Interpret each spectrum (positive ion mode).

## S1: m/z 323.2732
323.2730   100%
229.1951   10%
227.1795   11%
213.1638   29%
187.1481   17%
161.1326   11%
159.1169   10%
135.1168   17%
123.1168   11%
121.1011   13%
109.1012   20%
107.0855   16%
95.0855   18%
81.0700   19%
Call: Composition C24H35+; not identified further. RT = 5.4 min.
Assigned peaks: 81.0700: C6H9+ | 95.0855: C7H11+ | 107.0855: C8H11+ | 109.1012: C8H13+ | 123.1168: C9H15+ | 159.1169: C12H15+ | 161.1326: C12H17+ | 187.1481: C14H19+ | 213.1638: C16H21+ | 227.1795: C17H23+ loss of C7H12 | 229.1951: C17H25+ loss of C7H10 | 323.2730: C24H35+ precursor

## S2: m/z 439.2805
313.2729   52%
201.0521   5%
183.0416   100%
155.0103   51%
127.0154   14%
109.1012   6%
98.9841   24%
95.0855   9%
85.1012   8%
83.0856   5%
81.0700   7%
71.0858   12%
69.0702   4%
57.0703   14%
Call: C21H44O7P+; most likely C21H43O7P as [M+H]+. No structure assigned. RT = 5.5 min.
Assigned peaks: 57.0703: C4H9+ | 71.0858: C5H11+ | 81.0700: C6H9+ | 83.0856: C6H11+ | 85.1012: C6H13+ | 95.0855: C7H11+ | 98.9841: H4O4P+ | 109.1012: C8H13+ | 127.0154: C2H8O4P+ | 155.0103: C3H8O5P+ | 183.0416: C5H12O5P+ | 201.0521: C5H14O6P+ | 313.2729: C19H37O3+
Ranked candidates for C21H43O7P [M+H]+: CCCCCCCCCCCCCCCC(=O)OCC(O)COP(=O)(O)OCC, p=0.48 | CCCCCCCCCCCCCCCC(=O)OCC(O)COP(=O)(OC)OC, p=0.10 | not listed, p=0.42

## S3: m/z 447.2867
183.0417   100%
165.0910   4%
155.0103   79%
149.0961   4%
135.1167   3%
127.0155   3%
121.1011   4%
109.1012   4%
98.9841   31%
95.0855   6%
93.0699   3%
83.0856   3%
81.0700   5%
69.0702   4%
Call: No annotation. RT = 5.5 min

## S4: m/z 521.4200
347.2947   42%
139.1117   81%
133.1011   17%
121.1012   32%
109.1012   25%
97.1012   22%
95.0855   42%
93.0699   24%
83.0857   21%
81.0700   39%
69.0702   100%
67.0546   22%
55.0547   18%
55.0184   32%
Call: C32H57O5+; most likely C32H56O5 as [M+H]+. No structure assigned. RT = 5.6 min.
Assigned peaks: 55.0184: C3H3O+ | 55.0547: C4H7+ | 67.0546: C5H7+ | 69.0702: C5H9+ | 81.0700: C6H9+ | 83.0857: C6H11+ | 93.0699: C7H9+ | 95.0855: C7H11+ | 97.1012: C7H13+ | 109.1012: C8H13+ | 139.1117: C9H15O+ | 347.2947: C23H39O2+

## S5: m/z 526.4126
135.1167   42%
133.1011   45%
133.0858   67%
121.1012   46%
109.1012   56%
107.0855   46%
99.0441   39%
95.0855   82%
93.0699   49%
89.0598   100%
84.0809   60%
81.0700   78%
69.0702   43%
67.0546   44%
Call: Composition C30H56NO6+; not identified further. RT = 5.6 min.
Assigned peaks: 67.0546: C5H7+ | 69.0702: C5H9+ | 81.0700: C6H9+ | 93.0699: C7H9+ | 95.0855: C7H11+ | 99.0441: C5H7O2+ | 107.0855: C8H11+ | 109.1012: C8H13+

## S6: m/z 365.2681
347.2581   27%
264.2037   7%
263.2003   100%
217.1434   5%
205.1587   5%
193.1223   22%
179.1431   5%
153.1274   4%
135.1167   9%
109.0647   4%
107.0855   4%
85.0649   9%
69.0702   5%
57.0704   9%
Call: Composition C22H37O4+; not identified further. RT = 5.6 min.
Assigned peaks: 57.0704: C4H9+ | 69.0702: C5H9+ | 85.0649: C5H9O+ | 109.0647: C7H9O+ | 179.1431: C12H19O+ | 193.1223: C12H17O2+ | 205.1587: C14H21O+ | 217.1434: C11H21O4+ | 263.2003: C17H27O2+ | 347.2581: C22H35O3+ loss of H2O

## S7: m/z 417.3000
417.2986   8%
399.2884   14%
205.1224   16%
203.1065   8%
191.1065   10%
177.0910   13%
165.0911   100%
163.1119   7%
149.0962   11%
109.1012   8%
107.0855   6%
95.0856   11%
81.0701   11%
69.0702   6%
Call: Composition C26H41O4+; not identified further. Likely class: Prenol lipids. RT = 5.6 min.
Assigned peaks: 69.0702: C5H9+ | 81.0701: C6H9+ | 95.0856: C7H11+ | 107.0855: C8H11+ | 109.1012: C8H13+ | 149.0962: C10H13O+ | 163.1119: C11H15O+ | 165.0911: C10H13O2+ | 177.0910: C11H13O2+ | 191.1065: C12H15O2+ | 203.1065: C13H15O2+ | 205.1224: C13H17O2+ | 399.2884: C26H39O3+ loss of H2O | 417.2986: C26H41O4+ precursor

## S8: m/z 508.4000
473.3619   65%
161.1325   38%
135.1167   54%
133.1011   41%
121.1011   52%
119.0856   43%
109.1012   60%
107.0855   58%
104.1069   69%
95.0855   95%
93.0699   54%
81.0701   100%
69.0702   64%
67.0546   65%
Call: Composition C30H54NO5+; not identified further. RT = 5.7 min.
Assigned peaks: 67.0546: C5H7+ | 69.0702: C5H9+ | 81.0701: C6H9+ | 93.0699: C7H9+ | 95.0855: C7H11+ | 107.0855: C8H11+ | 109.1012: C8H13+ | 119.0856: C9H11+ | 161.1325: C12H17+ | 473.3619: C30H49O4+ loss of H2O + NH3

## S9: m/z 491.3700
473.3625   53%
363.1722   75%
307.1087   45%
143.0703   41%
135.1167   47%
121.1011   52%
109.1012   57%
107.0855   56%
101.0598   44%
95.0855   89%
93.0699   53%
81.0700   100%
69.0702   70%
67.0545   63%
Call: Composition C30H51O5+; not identified further. RT = 5.7 min.
Assigned peaks: 67.0545: C5H7+ | 69.0702: C5H9+ | 81.0700: C6H9+ | 93.0699: C7H9+ | 95.0855: C7H11+ | 101.0598: C5H9O2+ | 107.0855: C8H11+ | 109.1012: C8H13+ | 143.0703: C7H11O3+ | 473.3625: C30H49O4+ loss of H2O

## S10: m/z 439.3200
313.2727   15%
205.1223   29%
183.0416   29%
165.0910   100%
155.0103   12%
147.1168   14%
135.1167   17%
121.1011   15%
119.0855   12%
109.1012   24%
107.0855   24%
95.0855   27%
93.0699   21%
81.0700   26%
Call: Composition C29H43O3+; not identified further. RT = 5.7 min.
Assigned peaks: 81.0700: C6H9+ | 93.0699: C7H9+ | 95.0855: C7H11+ | 107.0855: C8H11+ | 109.1012: C8H13+ | 119.0855: C9H11+ | 147.1168: C11H15+ | 165.0910: C10H13O2+ | 205.1223: C13H17O2+ | 313.2727: C19H37O3+
Ranked candidates: CC(=CCCC(C)=CCCC1(C)CCc2c(C)c(O)c(C)c(C)c2O1)CCC=C(CO)CO as [M+H-H2O]+, p=0.15 | CC(=CCCC(C)=CCCC1(C)CCc2c(C)c(O)c(C)c(C)c2O1)CCC=C1COC1 as [M+H]+, p=0.04 | CC(=CCCC(C)=CCCC(C)(O)CCc1c(C)c(O)c(C)c(C)c1O)CCC=C1COC1 as [M+H-H2O]+, p=0.04 | not listed, p=0.77

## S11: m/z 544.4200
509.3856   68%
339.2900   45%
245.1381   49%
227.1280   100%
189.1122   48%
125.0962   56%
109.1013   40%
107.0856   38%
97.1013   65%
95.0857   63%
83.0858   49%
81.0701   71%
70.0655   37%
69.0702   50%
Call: Composition C30H58NO7+; not identified further. RT = 5.8 min.
Assigned peaks: 69.0702: C5H9+ | 81.0701: C6H9+ | 83.0858: C6H11+ | 95.0857: C7H11+ | 97.1013: C7H13+ | 107.0856: C8H11+ | 109.1013: C8H13+ | 125.0962: C8H13O+ | 189.1122: C9H17O4+ | 227.1280: C12H19O4+ | 245.1381: C12H21O5+ | 339.2900: C21H39O3+ | 509.3856: C30H53O6+ loss of H2O + NH3

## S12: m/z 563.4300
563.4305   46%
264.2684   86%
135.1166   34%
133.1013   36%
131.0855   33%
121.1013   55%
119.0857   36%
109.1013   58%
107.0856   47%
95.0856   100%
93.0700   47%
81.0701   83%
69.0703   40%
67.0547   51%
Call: Composition C34H59O6+; not identified further. RT = 5.8 min.
Assigned peaks: 67.0547: C5H7+ | 69.0703: C5H9+ | 81.0701: C6H9+ | 93.0700: C7H9+ | 95.0856: C7H11+ | 107.0856: C8H11+ | 109.1013: C8H13+ | 119.0857: C9H11+ | 131.0855: C10H11+ | 563.4305: C34H59O6+ precursor

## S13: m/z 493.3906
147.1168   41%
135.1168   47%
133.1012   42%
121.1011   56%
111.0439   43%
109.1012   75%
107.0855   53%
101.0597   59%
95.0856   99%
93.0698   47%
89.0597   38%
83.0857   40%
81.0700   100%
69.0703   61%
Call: C30H53O5+; most likely C30H52O5 as [M+H]+. No structure assigned. Likely class: Prenol lipids. RT = 5.9 min.
Assigned peaks: 69.0703: C5H9+ | 81.0700: C6H9+ | 83.0857: C6H11+ | 93.0698: C7H9+ | 95.0856: C7H11+ | 101.0597: C5H9O2+ | 107.0855: C8H11+ | 109.1012: C8H13+ | 111.0439: C6H7O2+ | 147.1168: C11H15+

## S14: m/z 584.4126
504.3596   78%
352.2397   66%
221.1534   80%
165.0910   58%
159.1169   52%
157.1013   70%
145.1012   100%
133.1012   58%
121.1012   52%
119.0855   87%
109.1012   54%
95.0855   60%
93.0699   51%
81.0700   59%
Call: Ion C32H58NO8+; neutral C32H54O8, RDBE 6; structure open. RT = 5.9 min.
Assigned peaks: 81.0700: C6H9+ | 93.0699: C7H9+ | 95.0855: C7H11+ | 109.1012: C8H13+ | 119.0855: C9H11+ | 145.1012: C11H13+ | 157.1013: C12H13+ | 159.1169: C12H15+ | 165.0910: C10H13O2+ | 221.1534: C14H21O2+

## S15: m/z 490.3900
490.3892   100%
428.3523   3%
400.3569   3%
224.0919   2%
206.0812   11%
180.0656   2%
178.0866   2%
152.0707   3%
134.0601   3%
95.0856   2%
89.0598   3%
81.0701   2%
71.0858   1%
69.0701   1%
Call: Composition C30H52NO4+; not identified further. RT = 5.9 min.
Assigned peaks: 69.0701: C5H9+ | 71.0858: C5H11+ | 81.0701: C6H9+ | 95.0856: C7H11+ | 134.0601: C8H8NO+ | 152.0707: C8H10NO2+ | 178.0866: C10H12NO2+ | 180.0656: C9H10NO3+ | 206.0812: C11H12NO3+ | 224.0919: C11H14NO4+ | 400.3569: C27H46NO+ loss of C3H6O3 | 428.3523: C28H46NO2+ loss of C2H6O2 | 490.3892: C30H52NO4+ precursor

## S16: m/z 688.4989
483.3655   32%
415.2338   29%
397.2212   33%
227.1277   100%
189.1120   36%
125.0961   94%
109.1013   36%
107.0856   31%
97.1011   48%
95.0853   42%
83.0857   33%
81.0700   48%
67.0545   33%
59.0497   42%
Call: Composition C37H70NO10+; not identified further. RT = 5.9 min.
Assigned peaks: 59.0497: C3H7O+ | 67.0545: C5H7+ | 81.0700: C6H9+ | 83.0857: C6H11+ | 95.0853: C7H11+ | 97.1011: C7H13+ | 107.0856: C8H11+ | 109.1013: C8H13+ | 125.0961: C8H13O+ | 189.1120: C9H17O4+ | 227.1277: C12H19O4+ | 415.2338: C21H35O8+ | 483.3655: C28H51O6+

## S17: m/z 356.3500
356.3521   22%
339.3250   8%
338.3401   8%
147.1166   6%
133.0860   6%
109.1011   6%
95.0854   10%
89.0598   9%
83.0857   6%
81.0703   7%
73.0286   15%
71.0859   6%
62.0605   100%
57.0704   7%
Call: NAE 20:0, C22H45NO2, [M+H]+; N-acylethanolamine by its class-specific fragments. Branching and the place of the chain on the backbone are not determined. RT = 6.1 min.
Assigned peaks: 57.0704: C4H9+ | 62.0605: C2H8NO+ | 71.0859: C5H11+ | 73.0286: C3H5O2+ | 81.0703: C6H9+ | 83.0857: C6H11+ | 95.0854: C7H11+ | 109.1011: C8H13+ | 147.1166: C11H15+ | 338.3401: C22H44NO+ loss of H2O | 339.3250: C22H43O2+ loss of NH3 | 356.3521: C22H46NO2+ precursor

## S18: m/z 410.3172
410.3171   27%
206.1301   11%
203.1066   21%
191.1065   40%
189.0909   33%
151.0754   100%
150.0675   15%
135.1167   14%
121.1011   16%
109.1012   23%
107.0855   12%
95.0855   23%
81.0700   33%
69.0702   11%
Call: Level 3: related to the [M]+ ion of delta-Tocotrienol, CC(C)=CCCC(C)=CCCC(C)=CCCC1(C)CCc2cc(O)cc(C)c2O1, with +CH2 (+14.0157 Da). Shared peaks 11, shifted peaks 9. Ion formula C28H42O2+. Reads as one more CH2 (methylated form or homolog). Treat the relationship as a lead only. RT = 6.1 min.
Assigned peaks: 69.0702: C5H9+ | 81.0700: C6H9+ | 95.0855: C7H11+ | 107.0855: C8H11+ | 109.1012: C8H13+ | 151.0754: C9H11O2+ | 189.0909: C12H13O2+ | 191.1065: C12H15O2+ | 203.1066: C13H15O2+ | 206.1301: C13H18O2+• | 410.3171: C28H42O2+ precursor

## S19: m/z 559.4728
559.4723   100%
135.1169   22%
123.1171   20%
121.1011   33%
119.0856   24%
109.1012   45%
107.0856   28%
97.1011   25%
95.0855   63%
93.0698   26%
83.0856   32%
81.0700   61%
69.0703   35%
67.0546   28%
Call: Tentative composition C36H63O4+. RT = 6.1 min.
Assigned peaks: 67.0546: C5H7+ | 69.0703: C5H9+ | 81.0700: C6H9+ | 83.0856: C6H11+ | 93.0698: C7H9+ | 95.0855: C7H11+ | 97.1011: C7H13+ | 107.0856: C8H11+ | 109.1012: C8H13+ | 119.0856: C9H11+ | 123.1171: C9H15+ | 559.4723: C36H63O4+ precursor

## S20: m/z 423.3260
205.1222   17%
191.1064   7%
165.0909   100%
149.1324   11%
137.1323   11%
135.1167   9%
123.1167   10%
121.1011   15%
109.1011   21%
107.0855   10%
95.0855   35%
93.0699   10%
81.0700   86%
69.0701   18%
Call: Level 4: C29H42O2 | [M+H]+. RT = 6.2 min.
Assigned peaks: 69.0701: C5H9+ | 81.0700: C6H9+ | 93.0699: C7H9+ | 95.0855: C7H11+ | 107.0855: C8H11+ | 109.1011: C8H13+ | 123.1167: C9H15+ | 137.1323: C10H17+ | 149.1324: C11H17+ | 165.0909: C10H13O2+ | 191.1064: C12H15O2+ | 205.1222: C13H17O2+

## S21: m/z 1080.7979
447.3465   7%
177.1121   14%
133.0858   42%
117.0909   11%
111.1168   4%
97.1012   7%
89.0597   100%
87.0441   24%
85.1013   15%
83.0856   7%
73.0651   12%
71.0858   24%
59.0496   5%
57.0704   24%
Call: C54H114NO19+; most likely C54H110O19 as [M+NH4]+. No structure assigned. RT = 6.2 min.
Assigned peaks: 57.0704: C4H9+ | 59.0496: C3H7O+ | 71.0858: C5H11+ | 73.0651: C4H9O+ | 83.0856: C6H11+ | 85.1013: C6H13+ | 87.0441: C4H7O2+ | 89.0597: C4H9O2+ | 97.1012: C7H13+ | 111.1168: C8H15+ | 117.0909: C6H13O2+ | 177.1121: C8H17O4+ | 447.3465: C28H47O4+
Ranked candidates for C54H110O19 [M+NH4]+: CCCCCCCCCCCCCCCCCCOCCOCCOCCOCCOCCOCCOCCOCCOCCOCCOCCOCCOCCOCCOCCOCCOCCOCCO, p=0.44 | not listed, p=0.56

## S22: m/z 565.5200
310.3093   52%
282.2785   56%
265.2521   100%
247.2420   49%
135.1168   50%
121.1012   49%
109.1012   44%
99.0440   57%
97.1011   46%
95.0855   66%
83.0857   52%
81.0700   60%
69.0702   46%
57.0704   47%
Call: Composition C36H69O4+; not identified further. RT = 6.3 min.
Assigned peaks: 57.0704: C4H9+ | 69.0702: C5H9+ | 81.0700: C6H9+ | 83.0857: C6H11+ | 95.0855: C7H11+ | 97.1011: C7H13+ | 99.0440: C5H7O2+ | 109.1012: C8H13+ | 247.2420: C18H31+ | 265.2521: C18H33O+

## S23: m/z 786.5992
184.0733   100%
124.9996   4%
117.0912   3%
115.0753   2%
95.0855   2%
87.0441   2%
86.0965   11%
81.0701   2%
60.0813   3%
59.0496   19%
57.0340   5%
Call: Level 3: PC 36:2 | C44H84NO8P | [M+H]+. RT = 6.3 min.
Assigned peaks: 57.0340: C3H5O+ | 59.0496: C3H7O+ | 86.0965: C5H12N+ | 184.0733: C5H15NO4P+

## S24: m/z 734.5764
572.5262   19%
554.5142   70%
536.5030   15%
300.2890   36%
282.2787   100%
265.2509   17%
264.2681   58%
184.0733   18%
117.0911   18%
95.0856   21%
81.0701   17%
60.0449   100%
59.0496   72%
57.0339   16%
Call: C40H80NO10+; most likely C40H79NO10 as [M+H]+. No structure assigned. RT = 6.4 min.
Assigned peaks: 57.0339: C3H5O+ | 59.0496: C3H7O+ | 60.0449: C2H6NO+ | 81.0701: C6H9+ | 95.0856: C7H11+ | 117.0911: C6H13O2+ | 184.0733: C9H12O4+• | 264.2681: C18H34N+ | 265.2509: C18H33O+ | 282.2787: C18H36NO+ | 300.2890: C18H38NO2+ | 536.5030: C34H66NO3+ | 554.5142: C34H68NO4+ | 572.5262: C34H70NO5+

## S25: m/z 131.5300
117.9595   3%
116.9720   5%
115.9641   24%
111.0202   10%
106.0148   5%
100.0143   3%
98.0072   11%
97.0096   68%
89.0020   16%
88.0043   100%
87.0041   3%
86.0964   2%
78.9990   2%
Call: No annotation. RT = 6.4 min

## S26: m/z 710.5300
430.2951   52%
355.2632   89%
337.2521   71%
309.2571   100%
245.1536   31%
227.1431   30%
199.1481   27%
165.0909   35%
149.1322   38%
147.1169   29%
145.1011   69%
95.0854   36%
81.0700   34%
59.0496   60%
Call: C44H72NO6+; most likely C44H71NO6 as [M+H]+. No structure assigned. Likely class: Steroids and steroid derivatives. RT = 6.4 min.
Assigned peaks: 59.0496: C3H7O+ | 81.0700: C6H9+ | 95.0854: C7H11+ | 145.1011: C11H13+ | 147.1169: C11H15+ | 149.1322: C11H17+ | 165.0909: C10H13O2+ | 199.1481: C15H19+ | 227.1431: C16H19O+ | 245.1536: C16H21O2+ | 309.2571: C23H33+ | 337.2521: C24H33O+ | 355.2632: C24H35O2+ | 430.2951: C26H40NO4+
Ranked candidates for C44H71NO6 [M+H]+: CCCCCC=CCC=CCCCCCCCC(=O)OC1CCC2(C)C(CCC3C2CC(=O)C2(C)C(C(C)CCC(=O)NCC(=O)O)CCC32)C1 (in silico), p=0.20 | not listed, p=0.80

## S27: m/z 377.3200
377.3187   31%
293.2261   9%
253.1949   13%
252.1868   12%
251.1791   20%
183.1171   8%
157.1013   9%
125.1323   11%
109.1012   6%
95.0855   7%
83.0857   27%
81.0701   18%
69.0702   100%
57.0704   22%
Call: Composition C28H41+; not identified further. RT = 6.5 min.
Assigned peaks: 57.0704: C4H9+ | 69.0702: C5H9+ | 81.0701: C6H9+ | 83.0857: C6H11+ | 95.0855: C7H11+ | 109.1012: C8H13+ | 125.1323: C9H17+ | 157.1013: C12H13+ | 183.1171: C14H15+ | 251.1791: C19H23+ | 252.1868: C19H24+• | 253.1949: C19H25+ | 293.2261: C22H29+ loss of C6H12 | 377.3187: C28H41+ precursor

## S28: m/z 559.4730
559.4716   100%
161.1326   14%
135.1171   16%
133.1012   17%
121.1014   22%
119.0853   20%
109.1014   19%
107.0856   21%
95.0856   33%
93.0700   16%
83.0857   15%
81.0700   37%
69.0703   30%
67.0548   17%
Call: The ion is best explained as C36H63O4+. RT = 6.5 min.
Assigned peaks: 67.0548: C5H7+ | 69.0703: C5H9+ | 81.0700: C6H9+ | 83.0857: C6H11+ | 93.0700: C7H9+ | 95.0856: C7H11+ | 107.0856: C8H11+ | 109.1014: C8H13+ | 119.0853: C9H11+ | 161.1326: C12H17+ | 559.4716: C36H63O4+ precursor

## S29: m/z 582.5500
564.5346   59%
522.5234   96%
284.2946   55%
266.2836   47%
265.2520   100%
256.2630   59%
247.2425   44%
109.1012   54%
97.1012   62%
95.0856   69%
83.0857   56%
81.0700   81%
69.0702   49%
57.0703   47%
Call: Composition C36H72NO4+; not identified further. RT = 6.7 min.
Assigned peaks: 57.0703: C4H9+ | 69.0702: C5H9+ | 81.0700: C6H9+ | 83.0857: C6H11+ | 95.0856: C7H11+ | 97.1012: C7H13+ | 109.1012: C8H13+ | 247.2425: C18H31+ | 256.2630: C16H34NO+ | 265.2520: C18H33O+ | 266.2836: C18H36N+ | 284.2946: C18H38NO+ | 522.5234: C34H68NO2+ loss of C2H4O2 | 564.5346: C36H70NO3+ loss of H2O

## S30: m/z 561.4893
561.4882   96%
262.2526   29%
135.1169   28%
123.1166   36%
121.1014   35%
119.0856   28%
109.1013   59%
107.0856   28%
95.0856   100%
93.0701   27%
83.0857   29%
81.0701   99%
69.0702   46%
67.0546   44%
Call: Composition C36H65O4+; not identified further. RT = 6.7 min.
Assigned peaks: 67.0546: C5H7+ | 69.0702: C5H9+ | 81.0701: C6H9+ | 83.0857: C6H11+ | 93.0701: C7H9+ | 95.0856: C7H11+ | 107.0856: C8H11+ | 109.1013: C8H13+ | 119.0856: C9H11+ | 123.1166: C9H15+ | 561.4882: C36H65O4+ precursor

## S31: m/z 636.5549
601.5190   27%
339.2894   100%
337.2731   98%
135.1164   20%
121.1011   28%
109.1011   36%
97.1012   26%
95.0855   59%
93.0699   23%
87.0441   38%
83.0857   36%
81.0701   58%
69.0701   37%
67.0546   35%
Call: [M+NH4]+ of DG 18:1_18:2, C39H70O5 (rule-based lipid annotation). RT = 6.8 min.
Assigned peaks: 67.0546: C5H7+ | 69.0701: C5H9+ | 81.0701: C6H9+ | 83.0857: C6H11+ | 87.0441: C4H7O2+ | 93.0699: C7H9+ | 95.0855: C7H11+ | 97.1012: C7H13+ | 109.1011: C8H13+ | 337.2731: C21H37O3+ | 339.2894: C21H39O3+ | 601.5190: C39H69O4+ loss of H2O + NH3

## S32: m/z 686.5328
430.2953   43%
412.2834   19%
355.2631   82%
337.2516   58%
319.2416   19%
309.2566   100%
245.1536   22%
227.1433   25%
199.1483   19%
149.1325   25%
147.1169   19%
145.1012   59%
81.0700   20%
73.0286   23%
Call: C42H72NO6+; most likely C42H71NO6 as [M+H]+. No structure assigned. RT = 6.8 min.
Assigned peaks: 73.0286: C3H5O2+ | 81.0700: C6H9+ | 145.1012: C11H13+ | 147.1169: C11H15+ | 149.1325: C11H17+ | 199.1483: C15H19+ | 227.1433: C16H19O+ | 245.1536: C16H21O2+ | 309.2566: C23H33+ | 319.2416: C24H31+ | 337.2516: C24H33O+ | 355.2631: C24H35O2+ | 412.2834: C26H38NO3+ | 430.2953: C26H40NO4+
Ranked candidates for C42H71NO6 [M+H]+: CCCCCCCCCCCCCCCC(=O)OC1CCC2(C)C(CCC3C2CC(=O)C2(C)C(C(C)CCC(=O)NCC(=O)O)CCC32)C1 (in silico), p=0.17 | not listed, p=0.83

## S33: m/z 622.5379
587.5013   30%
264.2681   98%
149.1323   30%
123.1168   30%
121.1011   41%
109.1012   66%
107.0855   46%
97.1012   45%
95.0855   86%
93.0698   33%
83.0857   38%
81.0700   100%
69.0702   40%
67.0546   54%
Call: Composition C38H72NO5+; not identified further. RT = 6.8 min.
Assigned peaks: 67.0546: C5H7+ | 69.0702: C5H9+ | 81.0700: C6H9+ | 83.0857: C6H11+ | 93.0698: C7H9+ | 95.0855: C7H11+ | 97.1012: C7H13+ | 107.0855: C8H11+ | 109.1012: C8H13+ | 123.1168: C9H15+ | 149.1323: C11H17+ | 264.2681: C18H34N+ | 587.5013: C38H67O4+ loss of H2O + NH3

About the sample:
Organism or sample type: Homo sapiens
Acquired on: Q Exactive
Study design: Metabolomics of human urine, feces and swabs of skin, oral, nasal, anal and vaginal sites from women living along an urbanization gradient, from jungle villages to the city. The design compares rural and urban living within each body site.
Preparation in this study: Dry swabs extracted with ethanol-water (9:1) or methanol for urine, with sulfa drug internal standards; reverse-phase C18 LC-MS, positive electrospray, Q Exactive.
Method: C18 positive ESI, Q Exactive
Material: feces
Extract: ethanol-water (9:1)
Clinical group: healthy
Project: Amerindians UrbanizationGradient
Accession: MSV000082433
